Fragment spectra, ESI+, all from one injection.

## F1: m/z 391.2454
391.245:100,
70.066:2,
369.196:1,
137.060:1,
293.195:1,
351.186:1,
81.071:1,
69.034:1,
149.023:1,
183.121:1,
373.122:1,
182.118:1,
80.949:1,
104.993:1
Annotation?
Unassigned. Collision energy 27.5.

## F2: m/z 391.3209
127.039:100 [C6H7O3+],
391.318:34 [precursor],
69.071:31 [C5H9+],
109.029:29 [C6H5O2+],
83.086:23 [C6H11+],
57.071:20 [C4H9+],
183.102:17 [C10H15O3+],
55.055:17 [C4H7+],
97.102:15 [C7H13+],
71.086:15 [C5H11+],
81.071:11 [C6H9+],
81.034:10 [C5H5O+],
85.102:9 [C6H13+],
55.019:8 [C3H3O+]
What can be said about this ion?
Ion formula C25H43O3+; adduct and structure open. Collision energy 27.5.

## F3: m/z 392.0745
144.021:100 [C6H7ClNO+],
126.011:97 [C6H5ClN+],
85.029:16 [C4H5O2+],
127.039:14 [C6H7O3+],
392.075:11 [precursor],
69.034:10 [C4H5O+],
81.034:7 [C5H5O+],
109.029:7 [C6H5O2+],
90.034:6 [C6H4N+],
306.074:5 [C12H17ClNO6+],
97.029:5 [C5H5O2+],
294.206:5,
99.000:4 [C5H4Cl+],
145.050:4
Identity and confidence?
C15H19ClNO9+; most likely C15H18ClNO9 as [M+H]+. No structure assigned. Collision energy 27.5.
Candidates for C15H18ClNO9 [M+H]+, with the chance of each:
  O=C(O)CC(=O)OCC1OC(OCc2ccc(Cl)nc2)C(O)C(O)C1O (in silico): 22%
  other: 78%

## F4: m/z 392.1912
67.055:100 [C5H7+],
85.029:77 [C4H5O2+],
109.102:63 [C8H13+],
127.039:59 [C6H7O3+],
105.019:56 [C3H5O4+],
145.050:34 [C6H9O4+],
87.008:32 [C3H3O3+],
69.034:29 [C4H5O+],
97.029:28 [C5H5O2+],
109.029:24 [C6H5O2+],
81.034:20 [C5H5O+],
231.050:18 [C9H11O7+],
99.045:13 [C5H7O2+],
159.029:12 [C6H7O5+]
Identity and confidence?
C17H30NO9+; most likely C17H26O9 as [M+NH4]+. No structure assigned. Class: Fatty Acyls. Collision energy 27.5.

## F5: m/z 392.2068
294.170:100 [C16H24NO4+],
392.206:43 [precursor],
95.050:11 [C6H7O+],
276.196:7 [C17H26NO2+],
295.174:7,
276.160:6 [C16H22NO3+],
116.071:6 [C5H10NO2+],
184.097:6 [C9H14NO3+],
248.165:6 [C15H22NO2+],
120.081:6 [C8H10N+],
190.123:5 [C12H16NO+],
238.143:5 [C13H20NO3+],
208.133:5 [C12H18NO2+],
374.196:5 [C21H28NO5+]
Annotation?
C21H30NO6+; most likely C21H29NO6 as [M+H]+. No structure assigned. Collision energy 27.5.

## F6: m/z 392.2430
392.243:100 [precursor],
138.128:64 [C9H16N+],
374.233:19 [C22H32NO4+],
164.144:19 [C11H18N+],
81.071:11 [C6H9+],
136.112:11 [C9H14N+],
137.060:8 [C8H9O2+],
150.128:7 [C10H16N+],
151.136:5,
300.195:4 [C19H26NO2+],
93.070:3 [C7H9+],
79.055:3 [C6H7+],
110.097:3 [C7H12N+],
182.154:3 [C11H20NO+]
What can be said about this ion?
C22H34NO5+; most likely C22H33NO5 as [M+H]+. No structure assigned. Collision energy 27.5.
Candidates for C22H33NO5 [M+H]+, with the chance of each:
  CCC1C(O)C2C(C)C(=O)OC3C2C2C1CCCCN2C3C1CC(C)C(=O)O1: 7%
  CCC1C(O)C2C(C)C(=O)OC23CC(C2CC(C)C(=O)O2)N2CCCCC1C23: 5%
  CC1CC(C2CCC3C(C4C(C)OC5C(C)C(=O)OC54)CCCCN23)OC1=O: 3%
  other: 85%

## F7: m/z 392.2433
294.206:100 [C17H28NO3+],
392.244:30 [precursor],
144.021:9,
126.011:8,
295.210:7,
148.112:5 [C10H14N+],
220.170:5 [C14H22NO+],
122.097:3,
182.154:3,
69.033:2
Annotation?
C22H34NO5+; most likely C22H33NO5 as [M+H]+. No structure assigned. Collision energy 27.5.
Candidates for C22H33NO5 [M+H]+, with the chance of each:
  CCC1C2C(CCCN3C(C4CC(C)C(=O)O4)CCC23)OC12CC(C)C(=O)O2: 20%
  other: 80%

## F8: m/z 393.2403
155.010:100 [C3H8O5P+],
98.985:55 [H4O4P+],
57.071:31 [C4H9+],
71.086:23 [C5H11+],
95.086:20 [C7H11+],
81.071:14 [C6H9+],
85.102:13 [C6H13+],
239.237:10 [C16H31O+],
67.055:10 [C5H7+],
83.086:10 [C6H11+],
109.102:10 [C8H13+],
69.071:7 [C5H9+],
97.102:5 [C7H13+],
123.117:5 [C9H15+]
Best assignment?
Ion formula C19H38O6P+; adduct and structure open. Class: Glycerophospholipids. Collision energy 27.5.
Candidates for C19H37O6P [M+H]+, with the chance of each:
  CPA(16:0/0:0), CCCCCCCCCCCCCCCC(=O)OCC1COP(=O)(O)O1: 30%
  other: 70%

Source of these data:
Species named by the depositors: Stemona japonica
Acquired on: Q Exactive
Data set: Reference metabolome of Stemona japonica, several tissues, redundant spectra removed
